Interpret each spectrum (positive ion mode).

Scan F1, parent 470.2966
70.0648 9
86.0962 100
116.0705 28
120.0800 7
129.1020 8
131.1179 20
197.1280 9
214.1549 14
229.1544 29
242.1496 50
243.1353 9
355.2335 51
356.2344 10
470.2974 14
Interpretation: Ion C22H40N5O6+, likely [M+H]+ of C22H39N5O6; structure open. tR 362 s.
Peak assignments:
  470.2974: C22H40N5O6+ precursor
  355.2335: C17H31N4O4+ (C5H9NO2 lost)
  242.1496: C11H20N3O3+
  229.1544: C11H21N2O3+
  214.1549: C10H20N3O2+
  197.1280: C10H17N2O2+
  131.1179: C6H15N2O+
  129.1020: C6H13N2O+
  120.0800: C8H10N+
  116.0705: C5H10NO2+
  86.0962: C5H12N+
  70.0648: C4H8N+

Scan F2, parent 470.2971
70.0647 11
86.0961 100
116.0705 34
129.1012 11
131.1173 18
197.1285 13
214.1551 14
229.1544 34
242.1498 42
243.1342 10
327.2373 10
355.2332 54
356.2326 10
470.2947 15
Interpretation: Ion C22H40N5O6+, likely [M+H]+ of C22H39N5O6; structure open. tR 364 s.
Peak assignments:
  470.2947: C22H40N5O6+ precursor
  356.2326: C21H30N3O2+ (CH10N2O4 lost)
  355.2332: C17H31N4O4+ (C5H9NO2 lost)
  243.1342: C11H19N2O4+
  242.1498: C11H20N3O3+
  229.1544: C11H21N2O3+
  214.1551: C10H20N3O2+
  197.1285: C10H17N2O2+
  131.1173: C6H15N2O+
  129.1012: C6H13N2O+
  116.0705: C5H10NO2+
  86.0961: C5H12N+
  70.0647: C4H8N+

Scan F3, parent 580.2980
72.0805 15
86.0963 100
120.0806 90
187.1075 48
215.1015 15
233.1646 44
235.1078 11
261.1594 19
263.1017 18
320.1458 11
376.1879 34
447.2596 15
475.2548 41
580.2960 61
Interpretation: Ion C27H42N5O9+, likely [M+H]+ of C27H41N5O9; structure open. Class: Polypeptides. tR 364 s.
Structure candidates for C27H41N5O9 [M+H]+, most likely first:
  CC(C)CC(N)C(=O)NC(Cc1ccccc1)C(=O)NC(CC(=O)O)C(=O)NC(C(=O)NC(CO)C(=O)O)C(C)C (in silico) 0.13
  CCC(C)C(N)C(=O)NC(Cc1ccccc1)C(=O)NC(CC(=O)O)C(=O)NC(C(=O)NC(CO)C(=O)O)C(C)C (in silico) 0.05
  not listed 0.82
Peak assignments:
  580.2960: C27H42N5O9+ precursor
  475.2548: C24H35N4O6+ (C3H7NO3 lost)
  320.1458: C12H22N3O7+
  263.1017: C13H15N2O4+
  261.1594: C15H21N2O2+
  235.1078: C12H15N2O3+
  233.1646: C14H21N2O+
  187.1075: C8H15N2O3+
  120.0806: C8H10N+
  86.0963: C5H12N+
  72.0805: C4H10N+

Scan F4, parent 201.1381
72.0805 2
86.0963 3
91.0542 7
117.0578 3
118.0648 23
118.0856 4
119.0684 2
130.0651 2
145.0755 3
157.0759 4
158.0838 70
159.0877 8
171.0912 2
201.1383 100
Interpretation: Ion C13H17N2+, likely [M+H]+ of C13H16N2; structure open. Class: Azoles. tR 365 s.
Structure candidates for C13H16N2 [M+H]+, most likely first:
  2-butyl-5-phenyl-1H-imidazole, CCCCc1ncc(-c2ccccc2)[nH]1 0.46
  2-(2-methylpropyl)-5-phenyl-1H-imidazole, CC(C)Cc1ncc(-c2ccccc2)[nH]1 0.04
  2-butan-2-yl-5-phenyl-1H-imidazole, CCC(C)c1ncc(-c2ccccc2)[nH]1 0.03
  not listed 0.47
Peak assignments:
  201.1383: C13H17N2+ precursor
  158.0838: C10H10N2+•
  157.0759: C10H9N2+ (C3H8 lost)
  145.0755: C9H9N2+ (C4H8 lost)
  118.0648: C8H8N+ (C5H9N lost)
  91.0542: C7H7+ (C6H10N2 lost)
  86.0963: C5H12N+ (C8H5N lost)

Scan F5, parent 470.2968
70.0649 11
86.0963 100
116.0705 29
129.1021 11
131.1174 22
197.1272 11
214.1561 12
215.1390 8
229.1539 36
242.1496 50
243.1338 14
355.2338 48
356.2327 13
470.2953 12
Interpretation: Ion C22H40N5O6+, likely [M+H]+ of C22H39N5O6; structure open. tR 365 s.
Peak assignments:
  470.2953: C22H40N5O6+ precursor
  356.2327: C21H30N3O2+ (CH10N2O4 lost)
  355.2338: C17H31N4O4+ (C5H9NO2 lost)
  243.1338: C11H19N2O4+
  242.1496: C11H20N3O3+
  229.1539: C11H21N2O3+
  215.1390: C10H19N2O3+
  197.1272: C8H15N5O+•
  131.1174: C6H15N2O+
  129.1021: C6H13N2O+
  116.0705: C5H10NO2+
  86.0963: C5H12N+
  70.0649: C4H8N+

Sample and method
Species: Pseudoalteromonas
Acquired on: impact II
Preparation in this study: Ethyl acetate extraction of cultures (solid phase extraction C18 for Burkholderia); reverse phase C18 LC-MS on a Bruker impact II, positive electrospray; sulfadimethoxine internal standard.
Sample metadata: extract: fresh (wet) material; material: bacterial culture from coral isolate
Accession: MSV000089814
